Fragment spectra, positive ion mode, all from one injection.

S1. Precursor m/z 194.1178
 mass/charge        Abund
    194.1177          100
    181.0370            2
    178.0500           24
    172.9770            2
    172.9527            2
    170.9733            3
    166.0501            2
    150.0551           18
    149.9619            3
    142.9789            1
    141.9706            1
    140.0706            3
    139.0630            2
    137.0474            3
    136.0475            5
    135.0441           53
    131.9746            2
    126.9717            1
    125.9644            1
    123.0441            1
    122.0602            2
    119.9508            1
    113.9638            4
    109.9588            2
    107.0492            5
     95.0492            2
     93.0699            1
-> Composition C11H16NO2+; not identified further. (p = 0.98). RT 0.6 min.
Assigned peaks: 107.0492 C7H7O+ loss of C4H9NO; 135.0441 C8H7O2+ loss of C3H9N; 140.0706 C7H10NO2+ loss of C4H6; 150.0551 C8H8NO2+ loss of C3H8; 194.1177 C11H16NO2+ (precursor)

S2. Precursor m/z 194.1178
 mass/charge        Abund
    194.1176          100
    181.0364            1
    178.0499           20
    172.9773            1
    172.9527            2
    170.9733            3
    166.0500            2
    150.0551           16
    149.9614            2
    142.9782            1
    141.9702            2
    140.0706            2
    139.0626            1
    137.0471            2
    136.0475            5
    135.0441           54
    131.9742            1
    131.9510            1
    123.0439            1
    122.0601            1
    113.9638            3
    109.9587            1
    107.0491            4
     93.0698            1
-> Composition C11H16NO2+; not identified further. (p = 0.98). RT 0.7 min.
Assigned peaks: 107.0491 C7H7O+ loss of C4H9NO; 135.0441 C8H7O2+ loss of C3H9N; 140.0706 C7H10NO2+ loss of C4H6; 150.0551 C8H8NO2+ loss of C3H8; 194.1176 C11H16NO2+ (precursor)

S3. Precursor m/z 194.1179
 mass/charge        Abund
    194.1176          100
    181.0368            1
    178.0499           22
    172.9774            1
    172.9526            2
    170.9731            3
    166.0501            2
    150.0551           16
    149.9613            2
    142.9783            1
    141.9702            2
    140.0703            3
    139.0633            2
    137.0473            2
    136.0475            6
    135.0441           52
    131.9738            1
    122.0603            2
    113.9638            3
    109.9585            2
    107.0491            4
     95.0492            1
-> Composition C11H16NO2+; not identified further. (p = 0.98). RT 0.8 min.
Assigned peaks: 107.0491 C7H7O+ loss of C4H9NO; 135.0441 C8H7O2+ loss of C3H9N; 140.0703 C7H10NO2+ loss of C4H6; 150.0551 C8H8NO2+ loss of C3H8; 194.1176 C11H16NO2+ (precursor)

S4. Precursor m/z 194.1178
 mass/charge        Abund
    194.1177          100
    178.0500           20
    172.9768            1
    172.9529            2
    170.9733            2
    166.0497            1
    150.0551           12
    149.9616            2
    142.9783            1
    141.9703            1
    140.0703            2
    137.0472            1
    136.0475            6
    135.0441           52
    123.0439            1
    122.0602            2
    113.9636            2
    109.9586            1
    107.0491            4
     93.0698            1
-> Composition C11H16NO2+; not identified further. (p = 0.98). RT 0.8 min.
Assigned peaks: 107.0491 C7H7O+ loss of C4H9NO; 135.0441 C8H7O2+ loss of C3H9N; 140.0703 C7H10NO2+ loss of C4H6; 150.0551 C8H8NO2+ loss of C3H8; 194.1177 C11H16NO2+ (precursor)

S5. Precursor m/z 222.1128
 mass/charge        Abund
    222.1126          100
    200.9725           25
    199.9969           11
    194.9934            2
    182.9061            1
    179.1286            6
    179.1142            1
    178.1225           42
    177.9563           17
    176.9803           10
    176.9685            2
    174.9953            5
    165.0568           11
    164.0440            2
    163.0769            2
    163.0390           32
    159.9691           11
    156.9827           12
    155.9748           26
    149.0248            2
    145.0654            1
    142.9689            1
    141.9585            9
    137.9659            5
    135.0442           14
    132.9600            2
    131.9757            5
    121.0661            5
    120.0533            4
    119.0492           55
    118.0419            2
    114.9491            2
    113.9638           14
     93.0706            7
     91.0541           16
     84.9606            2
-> Composition C12H16NO3+; not identified further. (p = 0.96). RT 1.0 min.
Assigned peaks: 91.0541 C7H7+; 93.0706 C7H9+; 119.0492 C8H7O+; 135.0442 C8H7O2+ loss of C4H9NO; 163.0390 C9H7O3+ loss of C3H9N; 178.1225 C11H16NO+ loss of CO2; 222.1126 C12H16NO3+ (precursor)

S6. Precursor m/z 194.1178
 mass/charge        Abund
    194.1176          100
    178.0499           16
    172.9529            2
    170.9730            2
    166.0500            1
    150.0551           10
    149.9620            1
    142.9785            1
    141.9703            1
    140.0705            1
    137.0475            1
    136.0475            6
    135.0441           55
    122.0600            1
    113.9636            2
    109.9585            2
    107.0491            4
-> Composition C11H16NO2+; not identified further. (p = 0.98). RT 1.0 min.
Assigned peaks: 107.0491 C7H7O+ loss of C4H9NO; 135.0441 C8H7O2+ loss of C3H9N; 150.0551 C8H8NO2+ loss of C3H8; 194.1176 C11H16NO2+ (precursor)

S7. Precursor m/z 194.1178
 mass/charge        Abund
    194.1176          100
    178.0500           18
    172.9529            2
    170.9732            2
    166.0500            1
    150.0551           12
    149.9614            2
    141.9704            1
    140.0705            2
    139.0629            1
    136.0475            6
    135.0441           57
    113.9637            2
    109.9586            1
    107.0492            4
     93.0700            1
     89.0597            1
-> Composition C11H16NO2+; not identified further. (p = 0.98). RT 1.1 min.
Assigned peaks: 107.0492 C7H7O+ loss of C4H9NO; 135.0441 C8H7O2+ loss of C3H9N; 150.0551 C8H8NO2+ loss of C3H8; 194.1176 C11H16NO2+ (precursor)

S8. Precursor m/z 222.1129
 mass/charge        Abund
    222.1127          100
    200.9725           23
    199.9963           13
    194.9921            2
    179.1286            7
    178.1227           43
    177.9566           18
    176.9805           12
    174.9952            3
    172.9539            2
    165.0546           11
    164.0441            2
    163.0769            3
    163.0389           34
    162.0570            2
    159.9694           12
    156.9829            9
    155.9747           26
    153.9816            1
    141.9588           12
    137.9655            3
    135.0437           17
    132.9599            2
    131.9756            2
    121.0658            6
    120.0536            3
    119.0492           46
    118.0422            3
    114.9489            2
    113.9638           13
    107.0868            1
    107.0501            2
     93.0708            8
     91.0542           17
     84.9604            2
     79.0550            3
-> Composition C12H16NO3+; not identified further. (p = 0.96). RT 1.2 min.
Assigned peaks: 79.0550 C6H7+; 91.0542 C7H7+; 93.0708 C7H9+; 119.0492 C8H7O+; 121.0658 C8H9O+; 135.0437 C8H7O2+ loss of C4H9NO; 163.0389 C9H7O3+ loss of C3H9N; 165.0546 C9H9O3+ loss of C3H7N; 178.1227 C11H16NO+ loss of CO2; 222.1127 C12H16NO3+ (precursor)

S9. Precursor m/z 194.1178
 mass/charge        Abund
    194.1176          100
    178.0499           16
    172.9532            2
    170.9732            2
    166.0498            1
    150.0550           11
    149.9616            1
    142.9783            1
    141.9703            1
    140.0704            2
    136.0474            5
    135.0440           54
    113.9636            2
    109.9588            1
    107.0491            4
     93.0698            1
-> Composition C11H16NO2+; not identified further. (p = 0.98). RT 1.2 min.
Assigned peaks: 107.0491 C7H7O+ loss of C4H9NO; 135.0440 C8H7O2+ loss of C3H9N; 150.0550 C8H8NO2+ loss of C3H8; 194.1176 C11H16NO2+ (precursor)

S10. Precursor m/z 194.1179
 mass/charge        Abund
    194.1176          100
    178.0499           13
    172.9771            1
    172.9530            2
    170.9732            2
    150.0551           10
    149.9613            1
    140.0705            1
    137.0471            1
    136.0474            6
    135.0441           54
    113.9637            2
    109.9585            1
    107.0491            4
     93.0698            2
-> Composition C11H16NO2+; not identified further. (p = 0.98). RT 1.3 min.
Assigned peaks: 107.0491 C7H7O+ loss of C4H9NO; 135.0441 C8H7O2+ loss of C3H9N; 150.0551 C8H8NO2+ loss of C3H8; 194.1176 C11H16NO2+ (precursor)

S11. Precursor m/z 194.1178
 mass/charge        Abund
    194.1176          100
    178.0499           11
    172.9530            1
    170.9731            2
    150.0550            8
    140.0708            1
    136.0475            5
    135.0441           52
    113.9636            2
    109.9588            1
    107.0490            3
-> Composition C11H16NO2+; not identified further. (p = 0.98). RT 1.4 min.
Assigned peaks: 107.0490 C7H7O+ loss of C4H9NO; 135.0441 C8H7O2+ loss of C3H9N; 150.0550 C8H8NO2+ loss of C3H8; 194.1176 C11H16NO2+ (precursor)

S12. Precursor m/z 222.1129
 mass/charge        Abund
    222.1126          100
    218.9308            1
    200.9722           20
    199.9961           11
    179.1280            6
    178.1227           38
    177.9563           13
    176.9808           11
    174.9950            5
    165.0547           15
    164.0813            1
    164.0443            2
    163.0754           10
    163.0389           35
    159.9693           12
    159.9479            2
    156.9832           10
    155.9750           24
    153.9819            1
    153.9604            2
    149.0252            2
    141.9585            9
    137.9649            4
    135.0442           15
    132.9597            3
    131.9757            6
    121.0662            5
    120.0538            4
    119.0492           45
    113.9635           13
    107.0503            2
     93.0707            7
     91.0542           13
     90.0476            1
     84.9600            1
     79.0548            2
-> Composition C12H16NO3+; not identified further. (p = 0.96). RT 1.4 min.
Assigned peaks: 91.0542 C7H7+; 93.0707 C7H9+; 119.0492 C8H7O+; 135.0442 C8H7O2+ loss of C4H9NO; 163.0389 C9H7O3+ loss of C3H9N; 163.0754 C10H11O2+ loss of C2H5NO; 165.0547 C9H9O3+ loss of C3H7N; 178.1227 C11H16NO+ loss of CO2; 222.1126 C12H16NO3+ (precursor)

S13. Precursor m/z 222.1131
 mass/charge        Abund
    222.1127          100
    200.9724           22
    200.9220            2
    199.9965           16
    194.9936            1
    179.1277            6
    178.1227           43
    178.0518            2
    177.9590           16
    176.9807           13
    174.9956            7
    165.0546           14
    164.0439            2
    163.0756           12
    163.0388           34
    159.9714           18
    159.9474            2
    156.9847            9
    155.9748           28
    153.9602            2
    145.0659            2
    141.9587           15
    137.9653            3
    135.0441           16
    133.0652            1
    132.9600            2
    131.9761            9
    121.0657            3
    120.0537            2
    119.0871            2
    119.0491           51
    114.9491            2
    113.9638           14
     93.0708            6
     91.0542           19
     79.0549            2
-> Composition C12H16NO3+; not identified further. (p = 0.96). RT 1.5 min.
Assigned peaks: 79.0549 C6H7+; 91.0542 C7H7+; 93.0708 C7H9+; 119.0491 C8H7O+; 121.0657 C8H9O+; 135.0441 C8H7O2+ loss of C4H9NO; 145.0659 C10H9O+ loss of C2H7NO2; 163.0388 C9H7O3+ loss of C3H9N; 163.0756 C10H11O2+ loss of C2H5NO; 165.0546 C9H9O3+ loss of C3H7N; 178.1227 C11H16NO+ loss of CO2; 222.1127 C12H16NO3+ (precursor)

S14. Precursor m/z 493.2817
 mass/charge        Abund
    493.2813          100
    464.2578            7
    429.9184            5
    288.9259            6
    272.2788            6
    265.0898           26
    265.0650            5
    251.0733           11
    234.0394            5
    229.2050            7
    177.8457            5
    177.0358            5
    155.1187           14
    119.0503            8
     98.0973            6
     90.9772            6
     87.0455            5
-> Composition C28H37N4O4+; not identified further. Possibly formed in the source. (p = 0.95). RT 2.1 min.
Assigned peaks: 98.0973 C6H12N+; 155.1187 C8H15N2O+; 234.0394 C9H6N4O4+•; 265.0898 C20H11N+•; 493.2813 C28H37N4O4+ (precursor)

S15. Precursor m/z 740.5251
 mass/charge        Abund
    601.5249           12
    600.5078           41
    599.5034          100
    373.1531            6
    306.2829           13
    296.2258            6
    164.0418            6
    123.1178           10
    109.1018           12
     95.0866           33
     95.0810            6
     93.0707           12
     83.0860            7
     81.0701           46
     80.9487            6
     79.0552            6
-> phosphatidylethanolamine; PE 36:4; C41H74NO8P; [M+H]+. RT 3.3 min.
Assigned peaks: 79.0552 C6H7+; 81.0701 C6H9+; 83.0860 C6H11+; 93.0707 C7H9+; 95.0866 C7H11+; 109.1018 C8H13+; 123.1178 C9H15+; 599.5034 C39H67O4+

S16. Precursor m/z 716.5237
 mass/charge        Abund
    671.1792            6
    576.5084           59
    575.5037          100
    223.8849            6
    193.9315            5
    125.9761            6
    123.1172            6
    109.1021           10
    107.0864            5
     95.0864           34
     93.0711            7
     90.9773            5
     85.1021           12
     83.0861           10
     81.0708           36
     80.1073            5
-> [M+H]+ of PE 34:2, C39H74NO8P (rule-based lipid annotation). RT 3.4 min.
Assigned peaks: 81.0708 C6H9+; 83.0861 C6H11+; 85.1021 C6H13+; 95.0864 C7H11+; 107.0864 C8H11+; 109.1021 C8H13+; 123.1172 C9H15+; 575.5037 C37H67O4+; 576.5084 C33H71NO4P+

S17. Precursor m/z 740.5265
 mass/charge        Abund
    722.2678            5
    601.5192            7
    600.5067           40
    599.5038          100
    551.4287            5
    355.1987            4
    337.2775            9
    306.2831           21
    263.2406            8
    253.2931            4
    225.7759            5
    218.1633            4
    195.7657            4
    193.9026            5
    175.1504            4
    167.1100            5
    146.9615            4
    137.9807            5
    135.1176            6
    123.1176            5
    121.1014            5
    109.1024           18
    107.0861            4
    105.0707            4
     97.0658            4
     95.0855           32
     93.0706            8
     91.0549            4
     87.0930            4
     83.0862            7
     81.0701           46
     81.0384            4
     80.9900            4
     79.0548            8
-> phosphatidylethanolamine; PE 36:4; C41H74NO8P; [M+H]+. Sum composition; the individual chains are not resolved. RT 3.4 min.
Assigned peaks: 79.0548 C6H7+; 81.0701 C6H9+; 83.0862 C6H11+; 91.0549 C7H7+; 93.0706 C7H9+; 95.0855 C7H11+; 97.0658 C6H9O+; 105.0707 C8H9+; 107.0861 C8H11+; 121.1014 C9H13+; 123.1176 C9H15+; 135.1176 C10H15+; 599.5038 C39H67O4+; 601.5192 C39H69O4+

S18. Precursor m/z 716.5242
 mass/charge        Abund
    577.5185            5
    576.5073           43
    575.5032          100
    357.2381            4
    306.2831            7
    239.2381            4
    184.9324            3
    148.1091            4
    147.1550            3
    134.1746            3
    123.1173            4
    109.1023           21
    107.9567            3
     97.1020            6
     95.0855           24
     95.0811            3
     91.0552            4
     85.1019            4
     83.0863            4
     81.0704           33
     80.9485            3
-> PE 34:2, C39H74NO8P, [M+H]+; phosphatidylethanolamine by its class-specific fragments. RT 3.5 min.
Assigned peaks: 81.0704 C6H9+; 83.0863 C6H11+; 85.1019 C6H13+; 95.0855 C7H11+; 97.1020 C7H13+; 239.2381 C16H31O+; 575.5032 C37H67O4+; 577.5185 C37H69O4+

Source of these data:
Source: Zea mays with Bacillus subtilis
Instrument: Q-Exactive
Study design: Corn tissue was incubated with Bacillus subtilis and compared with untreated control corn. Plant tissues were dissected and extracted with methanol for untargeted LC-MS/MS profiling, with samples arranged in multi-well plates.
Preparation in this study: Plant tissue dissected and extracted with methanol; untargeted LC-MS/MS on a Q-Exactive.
Extract: methanol
Treatment: Bacillus subtilis inoculation
Material: corn plant tissue
Title: Corn-Bacillus Interaction V
Accession: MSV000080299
